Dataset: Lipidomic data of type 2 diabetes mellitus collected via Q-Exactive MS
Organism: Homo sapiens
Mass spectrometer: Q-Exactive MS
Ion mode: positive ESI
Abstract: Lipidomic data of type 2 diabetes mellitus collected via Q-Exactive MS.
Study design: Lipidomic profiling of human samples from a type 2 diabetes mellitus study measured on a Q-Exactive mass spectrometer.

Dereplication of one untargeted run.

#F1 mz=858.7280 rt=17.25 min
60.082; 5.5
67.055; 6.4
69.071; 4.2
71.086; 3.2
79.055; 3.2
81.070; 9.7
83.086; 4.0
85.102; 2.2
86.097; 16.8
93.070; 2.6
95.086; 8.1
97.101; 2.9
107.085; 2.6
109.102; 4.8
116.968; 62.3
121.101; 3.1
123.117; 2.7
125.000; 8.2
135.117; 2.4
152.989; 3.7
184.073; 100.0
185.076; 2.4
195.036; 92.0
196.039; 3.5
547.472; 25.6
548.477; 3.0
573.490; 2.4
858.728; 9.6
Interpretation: [M+H]+ of PC O-42:1, C50H100NO7P (rule-based lipid annotation).
Peak assignments: 60.082: C3H10N+; 67.055: C5H7+; 69.071: C5H9+; 81.070: C6H9+; 86.097: C5H12N+; 95.086: C7H11+; 109.102: C8H13+; 125.000: C2H6O4P+; 184.073: C5H15NO4P+; 858.728: C50H101NO7P+ (precursor)

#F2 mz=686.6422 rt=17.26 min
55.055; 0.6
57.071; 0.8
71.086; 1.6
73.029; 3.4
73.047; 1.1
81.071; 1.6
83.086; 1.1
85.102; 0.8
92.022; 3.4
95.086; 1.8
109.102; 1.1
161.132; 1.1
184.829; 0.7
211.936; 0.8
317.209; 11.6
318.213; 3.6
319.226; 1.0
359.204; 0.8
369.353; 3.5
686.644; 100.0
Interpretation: [M+Na]+ of Cer 43:1;O2, C43H85NO3. This ion alone may not settle the call.
Peak assignments: 55.055: C4H7+; 57.071: C4H9+; 71.086: C5H11+; 73.029: C3H5O2+; 81.071: C6H9+; 83.086: C6H11+; 85.102: C6H13+; 95.086: C7H11+; 109.102: C8H13+; 161.132: C12H17+; 319.226: C18H32NaO3+; 369.353: C27H45+; 686.644: C43H85NNaO3+ (precursor)

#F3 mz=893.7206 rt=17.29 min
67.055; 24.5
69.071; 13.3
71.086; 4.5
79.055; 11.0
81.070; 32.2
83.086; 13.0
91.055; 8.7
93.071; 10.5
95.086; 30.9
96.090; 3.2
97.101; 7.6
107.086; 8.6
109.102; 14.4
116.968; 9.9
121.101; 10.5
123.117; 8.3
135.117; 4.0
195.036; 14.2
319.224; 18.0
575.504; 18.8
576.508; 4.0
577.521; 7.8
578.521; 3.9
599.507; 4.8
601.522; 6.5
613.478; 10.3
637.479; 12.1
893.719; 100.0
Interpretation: Ion formula probably C55H98NaO7+.
Peak assignments: 67.055: C5H7+; 69.071: C5H9+; 71.086: C5H11+; 79.055: C6H7+; 81.070: C6H9+; 83.086: C6H11+; 91.055: C7H7+; 93.071: C7H9+; 95.086: C7H11+; 97.101: C7H13+; 107.086: C8H11+; 109.102: C8H13+; 121.101: C9H13+; 123.117: C9H15+; 135.117: C10H15+; 319.224: C18H32NaO3+; 577.521: C37H69O4+; 601.522: C39H69O4+; 893.719: C55H98NaO7+ (precursor)

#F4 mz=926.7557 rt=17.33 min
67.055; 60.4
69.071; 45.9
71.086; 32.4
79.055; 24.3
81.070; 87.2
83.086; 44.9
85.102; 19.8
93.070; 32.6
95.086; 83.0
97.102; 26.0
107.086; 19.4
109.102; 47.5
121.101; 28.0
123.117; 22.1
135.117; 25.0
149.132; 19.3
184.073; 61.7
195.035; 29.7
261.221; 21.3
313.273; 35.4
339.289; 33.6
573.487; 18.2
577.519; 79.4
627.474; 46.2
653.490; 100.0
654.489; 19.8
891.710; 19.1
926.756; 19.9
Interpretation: Level 3: PC 46:2 | C54H104NO8P | [M+H]+.
Peak assignments: 67.055: C5H7+; 69.071: C5H9+; 71.086: C5H11+; 79.055: C6H7+; 81.070: C6H9+; 83.086: C6H11+; 85.102: C6H13+; 93.070: C7H9+; 95.086: C7H11+; 97.102: C7H13+; 107.086: C8H11+; 109.102: C8H13+; 121.101: C9H13+; 123.117: C9H15+; 135.117: C10H15+; 149.132: C11H17+; 184.073: C5H15NO4P+; 339.289: C21H39O3+; 577.519: C37H69O4+; 654.489: C37H69NO6P+; 926.756: C54H105NO8P+ (precursor)

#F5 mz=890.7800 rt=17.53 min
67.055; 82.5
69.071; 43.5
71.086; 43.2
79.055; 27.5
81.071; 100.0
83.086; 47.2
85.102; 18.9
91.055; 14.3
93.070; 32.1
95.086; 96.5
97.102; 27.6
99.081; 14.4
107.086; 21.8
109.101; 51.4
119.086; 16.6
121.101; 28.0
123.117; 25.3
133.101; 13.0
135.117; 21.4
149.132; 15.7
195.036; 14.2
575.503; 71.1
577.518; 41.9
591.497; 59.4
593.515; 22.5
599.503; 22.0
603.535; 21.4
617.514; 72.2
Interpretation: C55H104NO7+; most likely C55H100O7 as [M+NH4]+. No structure assigned.
Peak assignments: 67.055: C5H7+; 69.071: C5H9+; 71.086: C5H11+; 79.055: C6H7+; 81.071: C6H9+; 83.086: C6H11+; 85.102: C6H13+; 91.055: C7H7+; 93.070: C7H9+; 95.086: C7H11+; 97.102: C7H13+; 99.081: C6H11O+; 107.086: C8H11+; 109.101: C8H13+; 119.086: C9H11+; 121.101: C9H13+; 123.117: C9H15+; 133.101: C10H13+; 135.117: C10H15+; 149.132: C11H17+; 593.515: C37H69O5+; 603.535: C39H71O4+

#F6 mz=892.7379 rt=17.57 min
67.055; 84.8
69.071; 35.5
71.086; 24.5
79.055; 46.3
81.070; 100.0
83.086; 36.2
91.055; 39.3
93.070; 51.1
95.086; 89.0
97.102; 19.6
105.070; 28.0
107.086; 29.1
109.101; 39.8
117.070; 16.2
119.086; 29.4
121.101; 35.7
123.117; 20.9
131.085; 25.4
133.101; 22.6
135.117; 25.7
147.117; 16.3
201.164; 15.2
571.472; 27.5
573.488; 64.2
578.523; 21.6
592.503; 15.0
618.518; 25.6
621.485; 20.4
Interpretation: C57H98NO6+; most likely C57H94O6 as [M+NH4]+. No structure assigned. Class: Glycerolipids.
Peak assignments: 67.055: C5H7+; 69.071: C5H9+; 71.086: C5H11+; 79.055: C6H7+; 81.070: C6H9+; 83.086: C6H11+; 91.055: C7H7+; 93.070: C7H9+; 95.086: C7H11+; 97.102: C7H13+; 105.070: C8H9+; 107.086: C8H11+; 109.101: C8H13+; 117.070: C9H9+; 119.086: C9H11+; 121.101: C9H13+; 123.117: C9H15+; 131.085: C10H11+; 133.101: C10H13+; 135.117: C10H15+; 147.117: C11H15+; 201.164: C15H21+; 573.488: C37H65O4+

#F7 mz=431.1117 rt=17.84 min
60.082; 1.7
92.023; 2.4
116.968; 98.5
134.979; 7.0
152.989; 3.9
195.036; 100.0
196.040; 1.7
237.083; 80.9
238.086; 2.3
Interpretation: No confident match or formula.

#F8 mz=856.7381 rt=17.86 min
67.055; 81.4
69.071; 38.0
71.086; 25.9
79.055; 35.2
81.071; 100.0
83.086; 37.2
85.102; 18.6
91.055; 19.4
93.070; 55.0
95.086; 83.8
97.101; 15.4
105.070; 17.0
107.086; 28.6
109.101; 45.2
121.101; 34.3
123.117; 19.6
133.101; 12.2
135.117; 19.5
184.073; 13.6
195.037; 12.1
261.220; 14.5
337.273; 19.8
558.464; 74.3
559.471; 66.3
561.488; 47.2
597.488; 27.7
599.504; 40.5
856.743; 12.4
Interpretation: Ion formula C54H98NO6+; adduct and structure open.
Peak assignments: 67.055: C5H7+; 69.071: C5H9+; 71.086: C5H11+; 79.055: C6H7+; 81.071: C6H9+; 83.086: C6H11+; 85.102: C6H13+; 91.055: C7H7+; 93.070: C7H9+; 95.086: C7H11+; 97.101: C7H13+; 105.070: C8H9+; 107.086: C8H11+; 109.101: C8H13+; 121.101: C9H13+; 123.117: C9H15+; 133.101: C10H13+; 135.117: C10H15+; 184.073: C9H12O4+•; 558.464: C36H62O4+•; 561.488: C36H65O4+; 597.488: C39H65O4+; 599.504: C39H67O4+; 856.743: C54H98NO6+ (precursor)

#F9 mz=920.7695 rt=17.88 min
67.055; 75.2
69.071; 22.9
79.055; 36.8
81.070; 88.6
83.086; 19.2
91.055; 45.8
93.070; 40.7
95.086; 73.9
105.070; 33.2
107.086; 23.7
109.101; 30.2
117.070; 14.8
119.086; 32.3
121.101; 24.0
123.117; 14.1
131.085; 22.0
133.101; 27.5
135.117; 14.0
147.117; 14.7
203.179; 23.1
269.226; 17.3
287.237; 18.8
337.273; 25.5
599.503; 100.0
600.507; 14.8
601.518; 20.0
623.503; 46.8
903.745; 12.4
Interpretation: [M+NH4]+ of TG 56:8, C59H98O6 (rule-based lipid annotation).
Peak assignments: 67.055: C5H7+; 69.071: C5H9+; 79.055: C6H7+; 81.070: C6H9+; 83.086: C6H11+; 91.055: C7H7+; 93.070: C7H9+; 95.086: C7H11+; 105.070: C8H9+; 107.086: C8H11+; 109.101: C8H13+; 117.070: C9H9+; 119.086: C9H11+; 121.101: C9H13+; 123.117: C9H15+; 131.085: C10H11+; 133.101: C10H13+; 135.117: C10H15+; 147.117: C11H15+; 203.179: C15H23+; 903.745: C59H99O6+ (loss of NH3)

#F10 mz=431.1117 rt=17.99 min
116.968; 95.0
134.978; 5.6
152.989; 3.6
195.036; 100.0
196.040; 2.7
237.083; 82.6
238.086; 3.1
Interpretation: Unassigned.

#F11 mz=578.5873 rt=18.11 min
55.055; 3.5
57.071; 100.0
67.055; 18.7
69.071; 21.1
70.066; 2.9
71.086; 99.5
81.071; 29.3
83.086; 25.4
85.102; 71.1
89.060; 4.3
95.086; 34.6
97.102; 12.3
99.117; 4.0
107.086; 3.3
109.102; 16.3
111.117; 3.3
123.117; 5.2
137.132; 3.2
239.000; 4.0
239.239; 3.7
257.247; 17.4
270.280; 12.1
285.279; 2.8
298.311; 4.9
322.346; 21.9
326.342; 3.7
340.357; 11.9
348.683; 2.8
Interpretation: Ion formula C38H76NO2+; adduct and structure open.
Peak assignments: 57.071: C4H9+; 67.055: C5H7+; 69.071: C5H9+; 71.086: C5H11+; 81.071: C6H9+; 83.086: C6H11+; 85.102: C6H13+; 95.086: C7H11+; 97.102: C7H13+; 109.102: C8H13+; 123.117: C9H15+; 270.280: C17H36NO+; 298.311: C19H40NO+
Candidates for C38H75NO2 [M+H]+, with the chance of each: N-ethyl-N-octadecanoyloctadecanamide, CCCCCCCCCCCCCCCCCC(=O)N(CC)C(=O)CCCCCCCCCCCCCCCCC, p=12%; other, p=88%

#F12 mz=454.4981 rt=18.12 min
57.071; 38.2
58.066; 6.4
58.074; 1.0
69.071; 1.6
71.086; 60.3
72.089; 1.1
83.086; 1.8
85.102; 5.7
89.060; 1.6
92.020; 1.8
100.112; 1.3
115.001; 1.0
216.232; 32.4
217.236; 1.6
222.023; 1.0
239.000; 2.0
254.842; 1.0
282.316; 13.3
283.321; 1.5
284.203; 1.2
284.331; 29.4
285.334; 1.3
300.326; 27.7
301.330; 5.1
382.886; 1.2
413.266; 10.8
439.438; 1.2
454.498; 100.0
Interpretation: Ion formula C30H64NO+; adduct and structure open.
Peak assignments: 57.071: C4H9+; 58.066: C3H8N+; 71.086: C5H11+; 85.102: C6H13+; 216.232: C13H30NO+; 282.316: C19H40N+ (loss of C11H24O); 454.498: C30H64NO+ (precursor)

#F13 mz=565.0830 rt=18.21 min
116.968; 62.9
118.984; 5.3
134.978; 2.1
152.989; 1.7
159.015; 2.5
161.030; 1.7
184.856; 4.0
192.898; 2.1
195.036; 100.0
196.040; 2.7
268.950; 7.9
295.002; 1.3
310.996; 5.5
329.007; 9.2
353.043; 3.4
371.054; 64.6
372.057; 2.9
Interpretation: Unknown.

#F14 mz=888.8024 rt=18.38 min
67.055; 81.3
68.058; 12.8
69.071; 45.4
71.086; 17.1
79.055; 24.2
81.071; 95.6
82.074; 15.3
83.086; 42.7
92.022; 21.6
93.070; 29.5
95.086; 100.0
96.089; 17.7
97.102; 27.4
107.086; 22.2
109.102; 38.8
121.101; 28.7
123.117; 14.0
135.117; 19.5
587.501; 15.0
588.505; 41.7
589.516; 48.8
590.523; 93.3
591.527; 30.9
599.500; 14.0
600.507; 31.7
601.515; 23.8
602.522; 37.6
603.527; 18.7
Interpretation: C56H106NO6+; most likely C56H102O6 as [M+NH4]+. No structure assigned. Class: Glycerolipids.
Peak assignments: 67.055: C5H7+; 69.071: C5H9+; 71.086: C5H11+; 79.055: C6H7+; 81.071: C6H9+; 83.086: C6H11+; 93.070: C7H9+; 95.086: C7H11+; 97.102: C7H13+; 107.086: C8H11+; 109.102: C8H13+; 121.101: C9H13+; 123.117: C9H15+; 135.117: C10H15+

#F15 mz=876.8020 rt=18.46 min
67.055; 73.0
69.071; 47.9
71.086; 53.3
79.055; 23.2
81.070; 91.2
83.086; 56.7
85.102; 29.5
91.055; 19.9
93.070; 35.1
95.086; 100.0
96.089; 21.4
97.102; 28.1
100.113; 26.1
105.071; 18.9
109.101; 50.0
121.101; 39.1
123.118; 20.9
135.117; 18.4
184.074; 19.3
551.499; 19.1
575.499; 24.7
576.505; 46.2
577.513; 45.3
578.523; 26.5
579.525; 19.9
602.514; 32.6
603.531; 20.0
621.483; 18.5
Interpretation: Ion formula C55H106NO6+; adduct and structure open.
Peak assignments: 67.055: C5H7+; 69.071: C5H9+; 71.086: C5H11+; 79.055: C6H7+; 81.070: C6H9+; 83.086: C6H11+; 85.102: C6H13+; 91.055: C7H7+; 93.070: C7H9+; 95.086: C7H11+; 97.102: C7H13+; 105.071: C8H9+; 109.101: C8H13+; 121.101: C9H13+; 123.118: C9H15+; 135.117: C10H15+; 184.074: C9H12O4+•

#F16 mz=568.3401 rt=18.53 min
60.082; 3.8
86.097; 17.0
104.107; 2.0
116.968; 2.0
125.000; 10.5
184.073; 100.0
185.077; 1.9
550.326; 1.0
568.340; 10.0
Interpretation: Lipid LPC 22:6 (C30H50NO7P, [M+H]+), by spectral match.
Peak assignments: 86.097: C5H12N+; 104.107: C5H14NO+; 125.000: C2H6O4P+; 184.073: C5H15NO4P+; 568.340: C30H51NO7P+ (precursor)

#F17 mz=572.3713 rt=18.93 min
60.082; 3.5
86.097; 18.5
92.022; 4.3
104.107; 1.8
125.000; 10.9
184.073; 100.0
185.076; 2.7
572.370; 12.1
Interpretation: [M+H]+ of LPC 22:4, C30H54NO7P.
Peak assignments: 86.097: C5H12N+; 125.000: C2H6O4P+; 184.073: C5H15NO4P+; 572.370: C30H55NO7P+ (precursor)

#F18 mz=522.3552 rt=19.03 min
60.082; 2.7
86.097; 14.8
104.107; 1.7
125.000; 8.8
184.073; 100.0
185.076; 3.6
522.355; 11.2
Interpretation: Ion formula C26H53NO7P+; adduct and structure open.
Peak assignments: 86.097: C5H12N+; 125.000: C2H6O4P+; 184.073: C5H15NO4P+; 522.355: C26H53NO7P+ (precursor)

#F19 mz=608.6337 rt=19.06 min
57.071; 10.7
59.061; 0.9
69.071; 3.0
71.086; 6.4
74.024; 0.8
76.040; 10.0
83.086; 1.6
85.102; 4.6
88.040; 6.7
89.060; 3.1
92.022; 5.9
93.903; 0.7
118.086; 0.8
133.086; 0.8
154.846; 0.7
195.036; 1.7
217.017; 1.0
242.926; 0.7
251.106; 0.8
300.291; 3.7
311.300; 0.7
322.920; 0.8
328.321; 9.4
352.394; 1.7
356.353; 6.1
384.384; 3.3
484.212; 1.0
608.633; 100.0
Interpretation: Ion formula C40H82NO2+; adduct and structure open.
Peak assignments: 57.071: C4H9+; 69.071: C5H9+; 71.086: C5H11+; 74.024: C2H4NO2+; 76.040: C2H6NO2+; 83.086: C6H11+; 85.102: C6H13+; 88.040: C3H6NO2+; 118.086: C5H12NO2+; 300.291: C18H38NO2+; 352.394: C24H50N+; 356.353: C22H46NO2+; 384.384: C24H50NO2+; 608.633: C40H82NO2+ (precursor)

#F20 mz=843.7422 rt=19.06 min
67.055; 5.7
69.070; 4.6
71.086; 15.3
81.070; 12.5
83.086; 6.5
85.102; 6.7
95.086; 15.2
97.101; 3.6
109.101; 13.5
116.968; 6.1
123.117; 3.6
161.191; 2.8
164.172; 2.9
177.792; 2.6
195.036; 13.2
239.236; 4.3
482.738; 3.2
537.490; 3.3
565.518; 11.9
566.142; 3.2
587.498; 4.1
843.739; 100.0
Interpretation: Ion formula probably C52H100NaO6+.
Peak assignments: 67.055: C5H7+; 69.070: C5H9+; 71.086: C5H11+; 81.070: C6H9+; 83.086: C6H11+; 85.102: C6H13+; 95.086: C7H11+; 97.101: C7H13+; 109.101: C8H13+; 123.117: C9H15+; 537.490: C34H65O4+; 565.518: C34H70NaO4+; 843.739: C52H100NaO6+ (precursor)

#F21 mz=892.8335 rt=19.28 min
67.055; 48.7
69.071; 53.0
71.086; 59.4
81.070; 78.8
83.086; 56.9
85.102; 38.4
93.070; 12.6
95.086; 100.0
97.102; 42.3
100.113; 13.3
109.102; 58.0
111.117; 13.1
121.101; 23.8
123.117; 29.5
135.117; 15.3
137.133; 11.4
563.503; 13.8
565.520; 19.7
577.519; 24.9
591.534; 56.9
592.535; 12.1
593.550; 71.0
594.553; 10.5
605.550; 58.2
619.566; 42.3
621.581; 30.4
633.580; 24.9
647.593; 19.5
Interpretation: Ion formula C56H110NO6+; adduct and structure open. Class: Glycerolipids.
Peak assignments: 67.055: C5H7+; 69.071: C5H9+; 71.086: C5H11+; 81.070: C6H9+; 83.086: C6H11+; 85.102: C6H13+; 93.070: C7H9+; 95.086: C7H11+; 97.102: C7H13+; 109.102: C8H13+; 111.117: C8H15+; 121.101: C9H13+; 123.117: C9H15+; 135.117: C10H15+; 137.133: C10H17+; 565.520: C36H69O4+; 619.566: C40H75O4+

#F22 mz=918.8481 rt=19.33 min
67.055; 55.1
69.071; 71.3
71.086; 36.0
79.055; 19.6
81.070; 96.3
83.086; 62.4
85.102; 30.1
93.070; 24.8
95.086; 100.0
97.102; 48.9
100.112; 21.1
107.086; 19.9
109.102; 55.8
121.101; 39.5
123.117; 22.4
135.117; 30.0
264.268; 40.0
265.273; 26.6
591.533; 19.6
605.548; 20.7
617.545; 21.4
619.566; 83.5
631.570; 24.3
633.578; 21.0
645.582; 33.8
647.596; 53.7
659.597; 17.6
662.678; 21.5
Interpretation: Ion formula C58H112NO6+; adduct and structure open.
Peak assignments: 67.055: C5H7+; 69.071: C5H9+; 71.086: C5H11+; 79.055: C6H7+; 81.070: C6H9+; 83.086: C6H11+; 85.102: C6H13+; 93.070: C7H9+; 95.086: C7H11+; 97.102: C7H13+; 107.086: C8H11+; 109.102: C8H13+; 121.101: C9H13+; 123.117: C9H15+; 135.117: C10H15+; 619.566: C40H75O4+; 631.570: C41H75O4+; 645.582: C42H77O4+
